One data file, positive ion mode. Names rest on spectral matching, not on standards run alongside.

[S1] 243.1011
57.070 | 4.4 "C4H9+ (loss of C11H6O3)"; 71.086 | 3.2; 91.054 | 100.0 "C7H7+ (loss of C8H8O3)"; 92.057 | 3.8; 105.070 | 97.7 "C8H9+ (loss of C7H6O3)"; 106.073 | 6.0; 133.065 | 13.3 "C9H9O+ (loss of C6H6O2)"; 157.965 | 2.5; 225.090 | 3.9; 243.101 | 14.6 "C15H15O3+ precursor"
Call: Composition C15H15O3+; not identified further. Likely class: Linear 1,3-diarylpropanoids. Eluted at 5.4 min.

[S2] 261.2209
81.070 | 27.1 "C6H9+ (loss of C12H20O)"; 93.070 | 24.4 "C7H9+ (loss of C11H20O)"; 95.085 | 24.4 "C7H11+ (loss of C11H18O)"; 107.085 | 23.1 "C8H11+ (loss of C10H18O)"; 121.101 | 34.8 "C9H13+ (loss of C9H16O)"; 135.117 | 43.2 "C10H15+ (loss of C8H14O)"; 149.132 | 39.3 "C11H17+ (loss of C7H12O)"; 163.148 | 40.2 "C12H19+ (loss of C6H10O)"; 243.210 | 43.6 "C18H27+ (loss of H2O)"; 261.221 | 100.0 "C18H29O+ precursor"
Call: Composition C18H29O+; not identified further. Eluted at 6.1 min.

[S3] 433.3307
81.070 | 52.3 "C6H9+"; 95.086 | 23.9 "C7H11+"; 99.080 | 84.6 "C6H11O+"; 109.101 | 12.2 "C8H13+"; 175.112 | 15.2 "C12H15O+"; 269.191 | 11.4; 379.299 | 15.1 "C27H39O+ (loss of 3 H2O)"; 415.321 | 100.0 "C27H43O3+ (loss of H2O)"; 416.322 | 16.8; 433.334 | 10.0 "C27H45O4+ precursor"
Call: Composition C27H45O4+; not identified further. Likely class: Steroids and steroid derivatives. Eluted at 4.4 min.

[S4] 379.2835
69.070 | 28.8 "C5H9+"; 81.070 | 15.1 "C6H9+"; 93.070 | 12.2 "C7H9+"; 107.085 | 20.1 "C8H11+"; 135.080 | 18.9 "C9H11O+"; 177.127 | 23.5 "C12H17O+"; 181.159 | 11.6 "C12H21O+ (loss of C11H18O3)"; 209.153 | 20.8 "C13H21O2+ (loss of C10H18O2)"; 347.258 | 100.0 "C22H35O3+ (loss of CH4O)"; 379.285 | 15.8 "C23H39O4+ precursor"
Call: Composition C23H39O4+; not identified further. Eluted at 7.3 min.

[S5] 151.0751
67.054 | 2.7 "C5H7+ (loss of C4H4O2)"; 79.054 | 1.8 "C6H7+ (loss of C3H4O2)"; 81.070 | 4.6 "C6H9+ (loss of C3H2O2)"; 95.085 | 11.7 "C7H11+ (loss of C2O2)"; 105.070 | 3.9 "C8H9+ (loss of CH2O2)"; 109.065 | 2.1 "C7H9O+ (loss of C2H2O)"; 109.101 | 3.8; 123.080 | 13.8 "C8H11O+ (loss of CO)"; 128.019 | 1.6; 151.075 | 100.0 "C9H11O2+ precursor"
Call: Composition C9H11O2+; not identified further. Eluted at 6.8 min.

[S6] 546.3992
57.070 | 14.7 "C4H9+"; 71.086 | 36.4 "C5H11+"; 85.101 | 28.6 "C6H13+"; 89.060 | 100.0; 121.064 | 38.1 "C8H9O+"; 133.086 | 51.1; 165.091 | 22.2 "C10H13O2+"; 177.112 | 18.0; 247.206 | 19.2 "C17H27O+"; 291.230 | 31.8
Call: Likely formula C29H52O8 ([M+NH4]+, ion C29H56NO8+). Likely class: Phenol ethers. Eluted at 6.8 min.
Chance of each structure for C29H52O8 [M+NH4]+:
- CCCCCCCCCc1ccc(OCCOCCOCCOCCOCCOCCOCCO)cc1: 0.49
- CCCCCCC(C)(C)c1ccc(OCCOCCOCCOCCOCCOCCOCCO)cc1: 0.06
- CCC(C)CCC(CC)c1ccc(OCCOCCOCCOCCOCCOCCOCCO)cc1: 0.05
- CC(C)CCCCCCc1ccc(OCCOCCOCCOCCOCCOCCOCCO)cc1: 0.03
- not listed: 0.37

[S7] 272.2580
57.070 | 7.4 "C4H9+"; 62.060 | 100.0 "C2H8NO+"; 67.055 | 2.5 "C5H7+"; 71.086 | 7.6 "C5H11+"; 95.085 | 6.9 "C7H11+ (loss of C9H23NO2)"; 254.248 | 5.7 "C16H32NO+ (loss of H2O)"; 255.232 | 13.3; 272.258 | 12.6 "C16H34NO2+ precursor"
Call: Putatively Myristoyl Ethanolamide (C16H33NO2, [M+H]+): OCCNC(=O)CCCCCCCCCCCCC In shorthand, NAE 14:0. Chain, branch and double-bond positions are not determined. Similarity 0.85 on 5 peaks. Eluted at 6.5 min.

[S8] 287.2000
93.070 | 20.5 "C7H9+ (loss of C12H18O2)"; 105.070 | 23.5 "C8H9+ (loss of C11H18O2)"; 119.085 | 12.9 "C9H11+ (loss of C10H16O2)"; 145.101 | 13.9 "C11H13+ (loss of C8H14O2)"; 151.075 | 38.1 "C9H11O2+ (loss of C10H16)"; 159.116 | 14.0 "C12H15+ (loss of C7H12O2)"; 183.117 | 13.9 "C14H15+ (loss of C5H12O2)"; 215.143 | 12.9 "C15H19O+ (loss of C4H8O)"; 259.169 | 28.2 "C17H23O2+ (loss of C2H4)"; 287.200 | 100.0 "C19H27O2+ precursor"
Call: Composition C19H27O2+; not identified further. Eluted at 7.1 min.

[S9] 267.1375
91.054 | 9.4 "C7H7+ (loss of C11H12O2)"; 107.049 | 24.4 "C7H7O+ (loss of C11H12O)"; 119.085 | 12.3 "C9H11+ (loss of C9H8O2)"; 123.042 | 8.8; 133.065 | 57.3 "C9H9O+ (loss of C9H10O)"; 145.065 | 9.4 "C10H9O+ (loss of C8H10O)"; 147.080 | 100.0 "C10H11O+ (loss of C8H8O)"; 148.084 | 7.9; 173.096 | 63.9 "C12H13O+ (loss of C6H6O)"; 209.078 | 9.9
Call: Composition C18H19O2+; not identified further. Eluted at 4.3 min.

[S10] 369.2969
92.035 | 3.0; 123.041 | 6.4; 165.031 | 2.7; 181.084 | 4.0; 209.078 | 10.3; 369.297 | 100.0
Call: No confident match or formula. Eluted at 4.4 min.

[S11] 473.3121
86.096 | 21.0 "C5H12N+"; 88.883 | 4.1; 123.041 | 6.0; 219.149 | 100.0 "C13H19N2O+"; 220.152 | 7.6; 287.211 | 5.1 "C18H27N2O+ (loss of C8H14N2O3)"; 300.755 | 4.5; 332.233 | 19.2 "C19H30N3O2+ (loss of C7H11NO2)"; 445.318 | 14.2 "C25H41N4O3+ (loss of CO)"; 455.245 | 4.9
Call: Composition C26H41N4O4+; not identified further. Eluted at 4.2 min.

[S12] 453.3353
95.085 | 48.3 "C7H11+"; 107.085 | 49.6 "C8H11+"; 109.101 | 56.6 "C8H13+"; 119.085 | 58.9 "C9H11+"; 121.101 | 47.1 "C9H13+"; 187.148 | 57.2 "C14H19+"; 189.163 | 67.5 "C14H21+"; 201.164 | 100.0 "C15H21+"; 219.175 | 55.7 "C15H23O+"; 407.331 | 50.5 "C29H43O+ (loss of CH2O2)"
Call: Composition C30H45O3+; not identified further. Eluted at 5.3 min.

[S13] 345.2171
146.060 | 21.8 "C9H8NO+ (loss of C11H21NO2)"; 147.055 | 24.3 "C8H7N2O+ (loss of C12H22O2)"; 161.071 | 8.1 "C9H9N2O+ (loss of C11H20O2)"; 206.069 | 12.7 "C10H10N2O3+•"; 207.077 | 7.7 "C10H11N2O3+ (loss of C10H18)"; 219.077 | 14.2 "C11H11N2O3+ (loss of C9H18)"; 284.201 | 30.1 "C19H26NO+ (loss of CH3NO2)"; 285.196 | 100.0 "C18H25N2O+ (loss of C2H4O2)"; 286.199 | 10.0; 345.217 | 86.0 "C20H29N2O3+ precursor"
Call: Likely formula C20H28N2O3 ([M+H]+, ion C20H29N2O3+). Eluted at 5.1 min.

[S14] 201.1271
79.054 | 2.9 "C6H7+ (loss of C8H10O)"; 107.049 | 4.2 "C7H7O+ (loss of C7H10)"; 131.050 | 2.7 "C9H7O+ (loss of C5H10)"; 131.085 | 2.9 "C10H11+ (loss of C4H6O)"; 145.064 | 23.0 "C10H9O+ (loss of C4H8)"; 145.101 | 6.3 "C11H13+ (loss of C3H4O)"; 159.117 | 3.9 "C12H15+ (loss of C2H2O)"; 173.096 | 44.0 "C12H13O+ (loss of C2H4)"; 174.099 | 4.3; 201.127 | 100.0 "C14H17O+ precursor"
Call: Composition C14H17O+; not identified further. Eluted at 5.1 min.
Chance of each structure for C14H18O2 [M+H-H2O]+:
- 3-(4-ethoxyphenyl)cyclohex-2-en-1-ol, CCOc1ccc(C2=CC(O)CCC2)cc1: 0.09
- cyclopenten-1-yl-(4-ethoxyphenyl)methanol, CCOc1ccc(C(O)C2=CCCC2)cc1: 0.05
- 6-(4-ethoxyphenyl)bicyclo[3.1.0]hexan-6-ol, CCOc1ccc(C2(O)C3CCCC32)cc1: 0.03
- 1-(4-ethoxyphenyl)cyclohex-2-en-1-ol, CCOc1ccc(C2(O)C=CCCC2)cc1: 0.03
- not listed: 0.80

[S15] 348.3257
55.055 | 33.8 "C4H7+"; 67.055 | 41.2 "C5H7+"; 69.070 | 55.8 "C5H9+"; 71.086 | 50.9 "C5H11+"; 81.070 | 73.4 "C6H9+"; 83.086 | 37.2 "C6H11+"; 88.112 | 57.9 "C5H14N+"; 95.085 | 79.6 "C7H11+"; 109.101 | 45.0 "C8H13+"; 348.326 | 100.0 "C23H42NO+ precursor"
Call: Composition C23H42NO+; not identified further. Eluted at 8.3 min.

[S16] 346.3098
67.054 | 68.9 "C5H7+"; 81.070 | 99.6 "C6H9+"; 88.112 | 62.0 "C5H14N+"; 93.070 | 44.8 "C7H9+"; 95.085 | 100.0 "C7H11+"; 107.085 | 39.4 "C8H11+"; 109.101 | 50.8 "C8H13+"; 121.101 | 65.5 "C9H13+"; 135.116 | 39.4 "C10H15+"; 346.310 | 85.6 "C23H40NO+ precursor"
Call: Likely formula C23H39NO ([M+H]+, ion C23H40NO+). Eluted at 7.9 min.
Chance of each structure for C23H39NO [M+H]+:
- N-pentyloctadeca-6,9,12,15-tetraenamide, CCC=CCC=CCC=CCC=CCCCCC(=O)NCCCCC: 0.50
- not listed: 0.50

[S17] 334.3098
55.055 | 38.0 "C4H7+"; 57.070 | 79.9 "C4H9+"; 67.055 | 33.1 "C5H7+"; 69.070 | 44.3 "C5H9+"; 74.097 | 34.0 "C4H12N+"; 81.070 | 64.8 "C6H9+"; 83.086 | 44.1 "C6H11+"; 95.085 | 65.4 "C7H11+"; 109.101 | 39.3 "C8H13+"; 334.310 | 100.0 "C22H40NO+ precursor"
Call: Composition C22H40NO+; not identified further. Eluted at 8.1 min.

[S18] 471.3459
81.070 | 8.6 "C6H9+"; 95.085 | 28.8 "C7H11+"; 121.101 | 14.3 "C9H13+"; 135.117 | 14.7 "C10H15+"; 175.148 | 19.0 "C13H19+"; 189.164 | 29.6 "C14H21+"; 191.179 | 9.9 "C14H23+"; 217.158 | 15.1 "C15H21O+"; 235.169 | 39.1 "C15H23O2+"; 471.346 | 100.0 "C30H47O4+ precursor"
Call: [M+H]+ of C30H46O4. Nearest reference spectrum enoxolone, CC1(C(=O)O)CCC2(C)CCC3(C)C(=CC(=O)C4C5(C)CCC(O)C(C)(C)C5CCC43C)C2C1; the fit is partial, so an isomer is as likely. Could also be CC1(C(=O)O)CCC2(C)CCC3(C)C(=C2C1)CC(=O)C1C2(C)CCC(O)C(C)(C)C2CCC13C. Eluted at 6.6 min.

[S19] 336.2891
57.070 | 53.7 "C4H9+"; 67.054 | 23.8 "C5H7+"; 71.086 | 70.2 "C5H11+"; 81.070 | 50.2 "C6H9+"; 88.112 | 14.6 "C5H14N+"; 107.049 | 25.6 "C7H7O+"; 109.064 | 17.6 "C7H9O+"; 123.117 | 16.6 "C9H15+"; 141.127 | 47.5 "C9H17O+ (loss of C12H21NO)"; 336.289 | 100.0 "C21H38NO2+ precursor"
Call: Composition C21H38NO2+; not identified further. Eluted at 6.8 min.

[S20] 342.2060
67.055 | 9.6 "C5H7+"; 85.064 | 7.0 "C5H9O+"; 121.065 | 81.8 "C8H9O+"; 135.080 | 29.3 "C9H11O+"; 271.132 | 9.7 "C17H19O3+ (loss of C4H9N)"; 293.155 | 7.0; 307.167 | 9.5; 308.173 | 6.8; 325.180 | 24.4 "C21H25O3+ (loss of NH3)"; 342.206 | 100.0 "C21H28NO3+ precursor"
Call: Composition C21H28NO3+; not identified further. Eluted at 4.4 min.

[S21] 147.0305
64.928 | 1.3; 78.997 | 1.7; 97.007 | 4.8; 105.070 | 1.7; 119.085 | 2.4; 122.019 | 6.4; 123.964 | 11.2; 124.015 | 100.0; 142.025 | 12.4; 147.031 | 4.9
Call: Unknown. Eluted at 5.7 min.

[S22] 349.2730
95.085 | 12.0 "C7H11+"; 119.086 | 6.6 "C9H11+"; 161.132 | 6.5 "C12H17+ (loss of C10H20O3)"; 178.198 | 6.1; 191.143 | 6.3 "C13H19O+ (loss of C9H18O2)"; 303.268 | 38.8 "C21H35O+ (loss of CH2O2)"; 304.279 | 5.6; 331.263 | 100.0 "C22H35O2+ (loss of H2O)"; 332.266 | 14.0; 349.272 | 6.6 "C22H37O3+ precursor"
Call: Composition C22H37O3+; not identified further. Eluted at 5.9 min.

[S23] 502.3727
57.070 | 13.5 "C4H9+"; 71.086 | 37.8 "C5H11+"; 85.101 | 21.4 "C6H13+"; 89.060 | 100.0; 121.065 | 48.5 "C8H9O+"; 133.086 | 53.4; 165.091 | 37.7 "C10H13O2+"; 247.205 | 19.8 "C17H27O+"; 291.231 | 24.5; 359.207 | 25.4 "C18H31O7+ (loss of C9H21N)"
Call: Composition C27H52NO7+; not identified further. Eluted at 6.9 min.

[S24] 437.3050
119.085 | 22.9 "C9H11+"; 131.086 | 26.5 "C10H11+"; 145.102 | 67.1 "C11H13+"; 159.117 | 39.1 "C12H15+"; 173.132 | 100.0 "C13H17+"; 175.148 | 23.6 "C13H19+"; 187.148 | 58.5 "C14H19+"; 199.148 | 22.6 "C15H19+"; 201.162 | 32.4; 437.305 | 50.2 "C29H41O3+ precursor"
Call: Composition C29H41O3+; not identified further. Eluted at 4.5 min.

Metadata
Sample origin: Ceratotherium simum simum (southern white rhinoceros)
Acquired on: Q Exactive
Preparation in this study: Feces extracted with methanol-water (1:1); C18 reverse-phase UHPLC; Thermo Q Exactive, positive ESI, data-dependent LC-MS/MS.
Material: feces
Sex: male
Health: healthy
Method: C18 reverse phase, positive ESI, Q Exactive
Extract: methanol-water (1:1)
Title: SD Zoo - Rhino fecal samples 2019
Keywords: Rhino, fecal
